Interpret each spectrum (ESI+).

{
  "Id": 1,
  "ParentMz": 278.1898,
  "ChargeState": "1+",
  "peaks": {"278.1896": [10000, "C20H24N+ precursor"], "233.1320": [3953, "C18H17+ (loss of C2H7N)"], "105.0699": [3345, "C8H9+"], "91.0541": [3330, "C7H7+"], "117.0699": [2576, "C9H9+"], "81.0700": [2563, "C6H9+"], "95.0855": [2025, "C7H11+"], "149.0233": 1704, "67.0545": [1699, "C5H7+"], "191.0860": [1396, "C15H11+ (loss of C5H13N)"], "109.1014": [1141, "C8H13+"], "234.1357": 1074, "84.0816": [878, "C5H10N+"], "121.1027": 839, "155.0871": 784, "218.1125": 729, "135.1183": 723, "123.1182": 698, "93.0706": [659, "C7H9+"], "107.0865": [576, "C8H11+"], "219.0597": 554, "86.0968": [431, "C5H12N+"], "83.0861": [362, "C6H11+"], "57.0707": [348, "C4H9+"], "79.0550": [314, "C6H7+"], "205.1035": 258, "163.1127": 250, "120.0818": [243, "C8H10N+"]}
}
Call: The ion is C20H24N+. Likely class: Dibenzocycloheptenes. Elutes at 4.3 min.

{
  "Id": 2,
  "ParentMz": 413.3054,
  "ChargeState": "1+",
  "peaks": {"413.3058": [10000, "C27H41O3+ precursor"], "395.2950": [8276, "C27H39O2+ (loss of H2O)"], "95.0854": [4561, "C7H11+"], "107.0855": [3655, "C8H11+"], "159.1190": 3650, "97.1012": 3599, "133.1012": [3467, "C10H13+"], "161.1323": [3433, "C12H17+"], "109.1012": [3374, "C8H13+"], "81.0700": [3293, "C6H9+"], "229.1585": [3279, "C16H21O+"], "145.1015": [3193, "C11H13+"], "147.1168": [3010, "C11H15+"], "119.0857": [2927, "C9H11+"], "396.2974": 2727, "93.0700": [2571, "C7H9+"], "157.1010": [2490, "C12H13+"], "121.1013": [2462, "C9H13+"], "173.1326": [2450, "C13H17+"], "303.2365": 2346, "355.2629": 2336, "187.1485": [1960, "C14H19+"], "105.0711": 1953, "123.0820": 1776, "123.1168": [1738, "C9H15+"], "135.1168": [1714, "C10H15+"], "269.1940": 1683, "185.1335": [1628, "C14H17+"]}
}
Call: Level 3: related to the [M+H]+ ion of Elemonic acid, CC(C)=CCCC(C(=O)O)C1CCC2(C)C3=C(CCC12C)C1(C)CCC(=O)C(C)(C)C1CC3, with -C3H6 (-42.0470 Da). That gives C27H40O3 ([M+H]+). The scaffold is a hypothesis. Elutes at 4.4 min.

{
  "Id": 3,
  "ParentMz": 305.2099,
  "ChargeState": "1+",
  "peaks": {"223.1334": [10000, "C13H19O3+ (loss of C6H10)"], "235.1326": [5771, "C14H19O3+ (loss of C5H10)"], "125.0962": [5215, "C8H13O+"], "305.2102": [5039, "C19H29O3+ precursor"], "147.1169": [4941, "C11H15+"], "135.1170": [4541, "C10H15+"], "159.1168": [3589, "C12H15+"], "149.1325": [3516, "C11H17+"], "153.0910": [2246, "C9H13O2+"], "95.0855": [2083, "C7H11+"], "229.1950": [2051, "C17H25+ (loss of C2H4O3)"], "107.0855": [2004, "C8H11+"], "205.1224": [1907, "C13H17O2+"], "224.1395": 1461, "232.1217": 1213, "236.1360": 1098, "217.1223": [1033, "C14H17O2+ (loss of C5H12O)"], "121.1013": [1026, "C9H13+"], "233.1297": 947, "93.0698": [924, "C7H9+"], "161.1325": [871, "C12H17+"], "241.1269": 807, "81.0700": [793, "C6H9+"], "111.0804": [766, "C7H11O+"], "148.1202": 731, "133.1014": [728, "C10H13+"], "173.1326": [710, "C13H17+"], "105.0700": [630, "C8H9+"]}
}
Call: The ion is C19H29O3+. Elutes at 4.4 min.

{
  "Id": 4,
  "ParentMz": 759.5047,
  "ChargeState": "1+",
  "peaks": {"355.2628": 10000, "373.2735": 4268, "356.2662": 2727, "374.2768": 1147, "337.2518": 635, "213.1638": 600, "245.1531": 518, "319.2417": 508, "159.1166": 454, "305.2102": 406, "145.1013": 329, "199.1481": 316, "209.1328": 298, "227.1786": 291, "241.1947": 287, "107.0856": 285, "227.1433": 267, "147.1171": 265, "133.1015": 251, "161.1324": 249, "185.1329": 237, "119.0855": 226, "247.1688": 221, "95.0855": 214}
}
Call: No confident match or formula. Elutes at 4.4 min.

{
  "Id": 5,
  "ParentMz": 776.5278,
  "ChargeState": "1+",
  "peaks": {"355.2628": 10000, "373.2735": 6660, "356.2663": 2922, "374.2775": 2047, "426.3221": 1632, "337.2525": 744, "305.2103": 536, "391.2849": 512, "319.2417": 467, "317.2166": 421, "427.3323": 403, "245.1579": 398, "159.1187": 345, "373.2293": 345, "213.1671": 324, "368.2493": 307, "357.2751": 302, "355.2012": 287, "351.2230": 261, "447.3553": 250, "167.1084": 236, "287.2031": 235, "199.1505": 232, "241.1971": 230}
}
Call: Unassigned. Elutes at 4.4 min.

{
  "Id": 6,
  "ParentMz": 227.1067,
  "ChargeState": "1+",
  "peaks": {"227.1065": [10000, "C15H15O2+ precursor"], "117.0698": [3621, "C9H9+"], "91.0542": [3555, "C7H7+"], "149.0599": [3333, "C9H9O2+ (loss of C6H6)"], "121.0649": [2064, "C8H9O+"], "167.0853": [1017, "C13H11+ (loss of C2H4O2)"], "143.0855": [1005, "C11H11+ (loss of C4H4O2)"], "129.0704": [814, "C10H9+ (loss of C5H6O2)"], "123.0449": [804, "C7H7O2+"], "195.0806": [743, "C14H11O+ (loss of CH4O)"], "95.0864": [731, "C7H11+"], "212.0857": 703, "105.0710": 679, "131.0873": 579, "81.0706": [544, "C6H9+"], "97.0294": [519, "C5H5O2+"], "135.0456": 504, "107.0502": [490, "C7H7O+"], "194.0751": 464, "163.9421": 464, "103.0553": 454, "166.0788": 364, "118.0740": 302, "181.1034": 265, "93.0706": [251, "C7H9+"], "115.0557": 232, "209.0992": 225, "57.0706": [214, "C4H9+"]}
}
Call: The ion is C15H15O2+. Elutes at 4.5 min.

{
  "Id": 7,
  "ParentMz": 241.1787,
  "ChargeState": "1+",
  "peaks": {"149.1326": [10000, "C11H17+ (loss of C3H8O3)"], "223.1691": [4824, "C14H23O2+ (loss of H2O)"], "205.1589": [3655, "C14H21O+ (loss of 2 H2O)"], "57.0340": [3367, "C3H5O+"], "81.0699": [3081, "C6H9+"], "147.1188": 3030, "93.0708": [2573, "C7H9+"], "109.1014": [2551, "C8H13+"], "107.0856": [2463, "C8H11+"], "95.0853": [2291, "C7H11+"], "57.0704": [2244, "C4H9+"], "121.1014": [2239, "C9H13+"], "123.1184": 1439, "187.1509": 1362, "133.1028": 1331, "111.0818": 1317, "177.1661": 1199, "91.0549": [1153, "C7H7+"], "206.1646": 988, "224.1739": 897, "150.1367": 698, "71.0863": [627, "C5H11+"], "135.1183": 623, "75.0448": [589, "C3H7O2+"], "85.0653": [580, "C5H9O+"], "83.0861": [577, "C6H11+"], "69.0705": [568, "C5H9+"], "161.1343": 549}
}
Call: C14H25O3+; most likely C14H24O3 as [M+H]+. No structure assigned. Elutes at 4.6 min.

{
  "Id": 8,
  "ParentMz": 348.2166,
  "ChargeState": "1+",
  "peaks": {"285.1840": [10000, "C19H25O2+ (loss of CH5NO2)"], "203.1069": [4001, "C13H15O2+"], "109.1014": [2688, "C8H13+"], "286.1876": 2605, "331.1974": 1578, "91.0543": [1565, "C7H7+"], "95.0863": [1490, "C7H11+"], "239.1828": 1490, "121.1027": 1337, "81.0707": [1173, "C6H9+"], "209.1930": 1115, "191.1826": 1010, "93.0708": [997, "C7H9+"], "69.0707": [982, "C5H9+"], "157.1031": 980, "179.1453": 964, "83.0863": [961, "C6H11+"], "303.1983": 914, "97.1017": [655, "C7H13+"], "135.1187": 514, "67.0550": [512, "C5H7+"], "285.1550": 502, "189.0928": 457, "149.0981": 457, "107.0862": [450, "C8H11+"], "147.1185": 436, "163.0764": 428, "105.0705": 393}
}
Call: C20H30NO4+; most likely C20H26O4 as [M+NH4]+. No structure assigned. Likely class: Prenol lipids. Elutes at 4.6 min.
Chance of each structure for C20H26O4 [M+NH4]+: CC(C(=O)O)c1ccc2c(c1)CCC1C(C)(C(=O)O)CCCC21C, p=0.36 | something else, p=0.64

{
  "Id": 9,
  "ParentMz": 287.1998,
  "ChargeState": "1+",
  "peaks": {"241.1949": [10000, "C18H25+ (loss of CH2O2)"], "149.1326": [6152, "C11H17+"], "287.1997": [5723, "C19H27O2+ precursor"], "135.1169": [3115, "C10H15+"], "269.1895": [2886, "C19H25O+ (loss of H2O)"], "242.1980": 2369, "109.1012": [2277, "C8H13+"], "95.0855": [2106, "C7H11+"], "159.1169": [2018, "C12H15+"], "133.1012": [1907, "C10H13+"], "185.1326": [1864, "C14H17+"], "147.1169": [1832, "C11H15+"], "81.0700": [1787, "C6H9+"], "153.0912": [1765, "C9H13O2+"], "107.0855": [1685, "C8H11+"], "121.1014": [1676, "C9H13+"], "119.0855": [1388, "C9H11+"], "93.0698": [1274, "C7H9+"], "145.1012": [1274, "C11H13+"], "171.1190": 1096, "213.1645": [953, "C16H21+ (loss of C3H6O2)"], "163.0753": [949, "C10H11O2+"], "205.1225": [947, "C13H17O2+ (loss of C6H10)"], "105.0699": [923, "C8H9+"], "270.1969": 879, "191.1066": [826, "C12H15O2+ (loss of C7H12)"], "199.1485": [795, "C15H19+ (loss of C4H8O2)"], "123.1168": [780, "C9H15+"]}
}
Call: The ion is C19H27O2+. Elutes at 4.7 min.

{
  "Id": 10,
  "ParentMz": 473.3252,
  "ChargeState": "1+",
  "peaks": {"149.0962": [10000, "C10H13O+"], "187.1484": [4993, "C14H19+"], "109.1012": [4824, "C8H13+"], "427.3203": 4595, "185.1326": [4194, "C14H17+"], "119.0854": [4111, "C9H11+"], "217.1585": [3879, "C15H21O+"], "161.1325": [3738, "C12H17+"], "173.1325": [3633, "C13H17+"], "95.0854": [3523, "C7H11+"], "409.3113": [3516, "C28H41O2+ (loss of CH2O2 + H2O)"], "199.1515": 3391, "121.1012": [3245, "C9H13+"], "133.1012": [3220, "C10H13+"], "147.1168": [3196, "C11H15+"], "159.1168": [3147, "C12H15+"], "233.1534": [3086, "C15H21O2+"], "135.1171": [3052, "C10H15+"], "81.0701": [3044, "C6H9+"], "107.0857": [3030, "C8H11+"], "191.1438": [3000, "C13H19O+"], "145.1013": [2937, "C11H13+"], "149.1325": [2852, "C11H17+"], "455.3158": [2744, "C29H43O4+ (loss of H2O)"], "175.1482": [2576, "C13H19+"], "473.3230": [2487, "C29H45O5+ precursor"], "447.2429": 2355, "189.1276": [2219, "C13H17O+"]}
}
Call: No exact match. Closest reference: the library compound, C=C(C)C1CCC2(C(=O)O)CCC3(C)C(CCC4C5(C)CCC(=O)C(C)(C)C5C(O)CC43C)C12 ([M+H]+ 471.3469), shifted by +1.9793 (+O -CH2). Likely C29H44O5, observed as [M+H]+. The formula is firmer than the structure. Elutes at 4.7 min.

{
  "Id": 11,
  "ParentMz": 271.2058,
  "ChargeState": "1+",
  "peaks": {"238.1713": [10000, "C18H22+•"], "253.1945": [8872, "C19H25+ (loss of H2O)"], "189.1275": [7690, "C13H17O+ (loss of C6H10)"], "109.1013": [4321, "C8H13+"], "254.2024": [3042, "C19H26+•"], "171.1167": [2935, "C13H15+"], "157.1011": [2820, "C12H13+"], "239.1749": 2761, "223.1483": [2479, "C17H19+ (loss of C2H8O)"], "143.0856": [2368, "C11H11+"], "95.0854": [2360, "C7H11+"], "147.0809": [2341, "C10H11O+"], "131.0855": [2234, "C10H11+"], "254.2519": 2062, "197.1358": 1929, "149.0978": 1879, "271.2094": 1772, "83.0863": [1770, "C6H11+"], "81.0708": [1750, "C6H9+"], "129.0717": 1515, "201.1301": 1448, "190.1341": 1340, "183.1200": 1338, "159.1190": 1288, "175.1139": 1241, "119.0868": 1234, "155.0874": 1163, "133.1030": 1143}
}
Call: The ion is C19H27O+. Elutes at 4.7 min.
Chance of each structure: C=C1CCCC2(C)c3ccc(C(C)CO)cc3CCC12 as [M+H]+ (in silico), p=0.04 | 18-Norabieta-8,11,13-triene-4,15-diol, CC(C)(O)c1ccc2c(c1)CCC1C(C)(O)CCCC21C as [M+H-H2O]+, p=0.03 | C=C1CCCC2(C)c3ccc(C(C)(C)O)cc3CCC12 as [M+H]+ (in silico), p=0.03 | something else, p=0.90

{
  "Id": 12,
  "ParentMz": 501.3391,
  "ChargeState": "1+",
  "peaks": {"126.0220": [10000, "C2H8NO3S+"], "466.2984": [9209, "C26H44NO4S+ (loss of H2O + NH3)"], "107.0491": [8237, "C7H7O+"], "467.3047": [3782, "C26H45NO4S+•"], "195.0316": 2345, "95.0854": [2306, "C7H11+"], "341.2843": [2177, "C24H37O+"], "313.0697": 2109, "407.1129": 2086, "323.2717": [1925, "C24H35+"], "81.0700": [1892, "C6H9+"], "135.1171": [1738, "C10H15+"], "109.1013": [1709, "C8H13+"], "159.1187": 1514, "161.1343": 1489, "119.0869": 1459, "173.1345": 1376, "107.0865": [1360, "C8H11+"], "187.1506": [1315, "C11H23S+"], "189.1667": [1302, "C11H25S+"], "421.3172": [1214, "C25H43NO4+•"], "301.0751": 1190, "271.0637": [1160, "C12H15O5S+"], "147.1186": 1142, "121.1025": 1138, "93.0706": [1074, "C7H9+"], "395.1183": 1061, "133.1030": 1051}
}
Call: [M+NH4]+ of C26H45NO5S: Taurolithocholic acid, CC(CCC(=O)NCCS(=O)(=O)O)C1CCC2C3CCC4CC(O)CCC4(C)C3CCC12C, or an isomer much like it. Elutes at 4.7 min.
Chance of each structure for C26H45NO5S [M+NH4]+: Taurolithocholic acid, CC(CCC(=O)NCCS(=O)(=O)O)C1CCC2C3CCC4CC(O)CCC4(C)C3CCC12C, p=0.22 | CC(CCC(=O)NCCS(=O)(=O)O)C1CCC2C3CCC4CC(O)CCC4(C)C3CC(C)C12, p=0.04 | something else, p=0.74

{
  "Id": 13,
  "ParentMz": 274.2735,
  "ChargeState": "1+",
  "peaks": {"274.2735": [10000, "C16H36NO2+ precursor"], "256.2630": [1382, "C16H34NO+ (loss of H2O)"], "60.0448": [903, "C2H6NO+"], "95.0855": [897, "C7H11+"], "88.0756": [739, "C4H10NO+"], "106.0874": 513, "147.0823": 416, "109.1024": 414, "149.0977": 410, "81.0706": [401, "C6H9+"], "257.2705": 334, "57.0706": [320, "C4H9+"], "105.0705": 260, "69.0705": [204, "C5H9+"], "102.0920": [163, "C5H12NO+"], "121.1022": [156, "C9H13+"], "133.1021": 154, "145.1025": 149, "70.0657": [146, "C4H8N+"], "159.1186": 142, "223.1077": 140, "85.1021": [127, "C6H13+"], "161.1327": 127, "119.0866": 126, "135.1184": 119, "93.0703": [118, "C7H9+"], "55.0549": [116, "C4H7+"], "147.1183": 113}
}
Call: The ion is C16H36NO2+. Elutes at 4.8 min.
Chance of each structure: Lauryldiethanolamine, CCCCCCCCCCCCN(CCO)CCO as [M+H]+, p=0.38 | Palmitic acid, CCCCCCCCCCCCCCCC(=O)O as [M+NH4]+, p=0.05 | something else, p=0.57

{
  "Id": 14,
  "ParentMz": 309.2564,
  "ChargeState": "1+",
  "peaks": {"309.2567": [10000, "C23H33+ precursor"], "145.1013": [4958, "C11H13+"], "149.1325": [1824, "C11H17+"], "201.1640": [1062, "C15H21+"], "199.1484": [899, "C15H19+"], "215.1795": [873, "C16H23+ (loss of C7H10)"], "107.0856": [739, "C8H11+"], "227.1793": [737, "C17H23+ (loss of C6H10)"], "213.1638": [693, "C16H21+ (loss of C7H12)"], "147.1170": [641, "C11H15+"], "81.0700": [635, "C6H9+"], "159.1165": [630, "C12H15+"], "146.1045": 607, "95.0854": [600, "C7H11+"], "161.1324": [590, "C12H17+"], "121.1012": [535, "C9H13+"], "109.1012": [500, "C8H13+"], "93.0697": [376, "C7H9+"], "119.0860": [367, "C9H11+"], "105.0699": [354, "C8H9+"], "150.1359": 283, "135.1172": [273, "C10H15+"], "133.1014": [272, "C10H13+"], "83.0856": [258, "C6H11+"], "67.0545": [251, "C5H7+"], "131.0873": 238, "173.1328": [234, "C13H17+"], "163.1503": 214}
}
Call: The ion is C23H33+. May be an in-source fragment. Elutes at 4.8 min.

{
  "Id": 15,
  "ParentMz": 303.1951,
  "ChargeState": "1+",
  "peaks": {"257.1896": [10000, "C18H25O+ (loss of CH2O2)"], "303.1947": [5044, "C19H27O3+ precursor"], "123.0805": [3157, "C8H11O+"], "258.1931": 2563, "147.1169": [2263, "C11H15+"], "239.1792": [2150, "C18H23+ (loss of CH2O2 + H2O)"], "149.0962": [1887, "C10H13O+"], "131.0856": [1410, "C10H11+"], "285.1842": [1316, "C19H25O2+ (loss of H2O)"], "149.1326": [1240, "C11H17+"], "107.0855": [1210, "C8H11+"], "180.1019": 1183, "213.1640": [980, "C16H21+ (loss of C3H6O3)"], "175.1118": [935, "C12H15O+"], "135.1169": [875, "C10H15+"], "81.0700": [870, "C6H9+"], "95.0855": [766, "C7H11+"], "163.1118": [728, "C11H15O+"], "105.0699": [724, "C8H9+"], "133.1014": [718, "C10H13+"], "109.1013": [694, "C8H13+"], "121.1013": [645, "C9H13+"], "151.1118": [627, "C10H15O+"], "145.1013": [610, "C11H13+"], "215.1794": [596, "C16H23+ (loss of C3H4O3)"], "183.1172": [593, "C14H15+"], "193.1225": [558, "C12H17O2+"], "148.1246": 531}
}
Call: C19H27O3+; most likely C19H26O3 as [M+H]+. No structure assigned. Elutes at 4.8 min.
Chance of each structure for C19H26O3 [M+H]+: CC12CCCC3(OC1=O)C2CCC12CC(=O)C(CCC13C)C2, p=0.13 | CC12CCCC3(COC1=O)C1CCC4CC1(CCC23)CC4=O, p=0.11 | something else, p=0.76

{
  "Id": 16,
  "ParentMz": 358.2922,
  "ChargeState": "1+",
  "peaks": {"85.0285": [10000, "C4H5O2+"], "358.2943": [4407, "C20H40NO4+ precursor"], "60.0812": [1181, "C3H10N+"], "95.0854": [1060, "C7H11+"], "81.0700": [889, "C6H9+"], "161.1323": [750, "C12H17+"], "107.0857": [640, "C8H11+"], "109.1012": [623, "C8H13+"], "135.1171": [616, "C10H15+"], "121.1012": [580, "C9H13+"], "299.2259": 544, "147.1189": 533, "133.1029": 505, "86.0326": 443, "119.0867": 441, "175.1504": 433, "93.0707": 387, "149.1342": 376, "105.0709": 361, "67.0549": 349, "159.1184": 315, "316.0974": 300, "144.1033": 245, "221.1552": 221, "145.1016": 217, "83.0857": 209}
}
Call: The ion is C20H40NO4+. Likely class: Fatty Acyls. Elutes at 4.9 min.

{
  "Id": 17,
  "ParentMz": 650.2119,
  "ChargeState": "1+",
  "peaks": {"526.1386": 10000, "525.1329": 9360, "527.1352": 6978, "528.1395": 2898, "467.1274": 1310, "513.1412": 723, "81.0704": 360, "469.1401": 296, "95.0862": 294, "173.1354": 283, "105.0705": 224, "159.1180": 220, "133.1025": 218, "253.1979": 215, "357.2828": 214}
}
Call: Not annotated. Elutes at 5.0 min.

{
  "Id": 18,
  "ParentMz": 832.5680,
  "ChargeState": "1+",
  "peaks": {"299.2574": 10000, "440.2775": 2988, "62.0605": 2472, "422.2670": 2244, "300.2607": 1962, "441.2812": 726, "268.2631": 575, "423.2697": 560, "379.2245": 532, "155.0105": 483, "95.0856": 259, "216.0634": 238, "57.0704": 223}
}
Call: Unknown. Elutes at 5.0 min.

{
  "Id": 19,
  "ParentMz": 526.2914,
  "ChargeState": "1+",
  "peaks": {"149.0963": [10000, "C10H13O+"], "62.0605": [7363, "C2H8NO+"], "385.2739": [7148, "C25H37O3+"], "93.0699": [3142, "C7H9+"], "81.0701": [3062, "C6H9+"], "67.0546": [3047, "C5H7+"], "91.0543": [2939, "C7H7+"], "79.0544": [2666, "C6H7+"], "95.0857": [2490, "C7H11+"], "105.0701": [2325, "C8H9+"], "386.2769": 2183, "107.0856": [2133, "C8H11+"], "131.0858": [1997, "C10H11+"], "119.0858": [1924, "C9H11+"], "145.1014": [1780, "C11H13+"], "117.0700": [1544, "C9H9+"], "133.1017": [1477, "C10H13+"], "150.0996": 1447, "98.9842": [1313, "H4O4P+"], "121.1015": [1227, "C9H13+"], "69.0703": [1172, "C5H9+"], "143.0859": [1161, "C11H11+"], "447.3482": 1099, "109.1025": 1056, "147.1187": 1032, "135.1189": 981, "159.1190": 916, "171.1193": 883}
}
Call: The ion is C27H45NO7P+. Likely class: Glycerophospholipids. Elutes at 5.1 min.

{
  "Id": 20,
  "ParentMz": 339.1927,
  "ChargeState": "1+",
  "peaks": {"321.1822": [10000, "C20H26NaO2+ (loss of H2O)"], "322.1856": 2751, "321.2578": 2263, "339.1945": [1991, "C20H28NaO3+ precursor"], "81.0701": [1180, "C6H9+"], "322.2682": 883, "95.0855": [856, "C7H11+"], "109.1013": [698, "C8H13+"], "128.0193": 498, "107.0868": 490, "93.0710": 473, "121.1027": 466, "133.1030": 445, "123.1185": 421, "159.1188": 419, "321.1462": 411, "67.0551": [407, "C5H7+"], "135.1187": 402, "97.0656": 394, "253.1990": 390, "119.0872": 377, "83.0863": 356, "105.0714": 352, "161.1342": 317, "157.1026": 316, "69.0706": 292, "173.1338": 252}
}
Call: The ion is C20H28NaO3+. This ion alone may not settle the call. Elutes at 5.1 min.

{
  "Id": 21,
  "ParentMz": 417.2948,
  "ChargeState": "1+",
  "peaks": {"145.0610": [10000, "C5H9N2O3+"], "106.0500": [5737, "C3H8NO3+"], "312.2526": [2910, "C18H34NO3+"], "399.2842": [2013, "C21H39N2O5+ (loss of H2O)"], "60.0449": [1506, "C2H6NO+"], "237.2213": [1455, "C16H29O+"], "284.2581": [1431, "C17H34NO2+"], "116.0344": [1372, "C4H6NO3+"], "266.2475": [1294, "C17H32NO+"], "163.0714": [992, "C5H11N2O4+"], "381.2747": [952, "C21H37N2O4+ (loss of 2 H2O)"], "400.2879": 721, "313.2563": 708, "81.0701": [701, "C6H9+"], "97.1013": [696, "C7H13+"], "83.0857": [629, "C6H11+"], "146.0648": 619, "95.0855": [568, "C7H11+"], "135.1171": [518, "C10H15+"], "69.0702": [474, "C5H9+"], "121.1013": [450, "C9H13+"], "187.0717": [433, "C7H11N2O4+"], "109.1013": [429, "C8H13+"], "119.0856": [427, "C9H11+"], "149.1327": [403, "C11H17+"], "107.0856": 388, "285.2611": 388, "219.2106": 381}
}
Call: C21H41N2O6+; most likely C21H40N2O6 as [M+H]+. No structure assigned. Likely class: Carboxylic acids and derivatives. Elutes at 5.1 min.
Chance of each structure for C21H40N2O6 [M+H]+: CCCCCCCCCCCCCC(O)CC(=O)NCC(=O)NC(CO)C(=O)O (in silico), p=0.15 | CC(C)CCCCCCCCCCC(O)CC(=O)NCC(=O)NC(CO)C(=O)O (in silico), p=0.06 | something else, p=0.79

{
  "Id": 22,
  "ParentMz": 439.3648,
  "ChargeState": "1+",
  "peaks": {"439.3650": [10000, "C24H47N4O3+ precursor"], "158.0924": [3643, "C6H12N3O2+"], "70.0655": [2133, "C4H8N+"], "175.1193": [1982, "C6H15N4O2+"], "116.0708": [1812, "C5H10NO2+"], "299.2576": [1418, "C18H35O3+"], "112.0870": [1267, "C5H10N3+"], "115.0867": [1038, "C5H11N2O+"], "89.0598": 1010, "87.0441": [963, "C4H7O2+"], "380.3239": 944, "422.3377": [917, "C24H44N3O3+ (loss of NH3)"], "155.0106": 901, "95.0856": [850, "C7H11+"], "81.0700": [782, "C6H9+"], "109.1013": [771, "C8H13+"], "149.0962": [758, "C10H13O+"], "71.0859": [693, "C5H11+"], "133.0863": 681, "85.1013": [635, "C6H13+"], "57.0704": [576, "C4H9+"], "69.0702": [567, "C5H9+"], "423.3354": [508, "C23H43N4O3+ (loss of CH4)"], "165.0915": [505, "C10H13O2+"], "83.0857": [481, "C6H11+"], "60.0561": 450, "97.1011": [409, "C7H13+"], "121.1015": [398, "C9H13+"]}
}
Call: C24H46N4O3, [M+H]+: FA 18:1 amide of arginine or an isomer (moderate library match). Compound class: N-acyl amide. Elutes at 5.1 min.

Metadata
Sample origin: Mus musculus
Mass spectrometer: Q-Exactive
Preparation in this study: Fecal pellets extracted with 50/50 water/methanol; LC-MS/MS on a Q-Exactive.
Cage: 2
Extract: 50/50 water/methanol
Dose: 8 weeks
Time: collection 3
Treatment: intermittent hypoxia (IHH)
Material: feces
Medium: high-fat diet
Genotype: LDLR knockout
Setting: In chamber
Latitude and longitude as deposited: 32.84 N, 117.26 W
Title: Mouse Fecal Metabolites
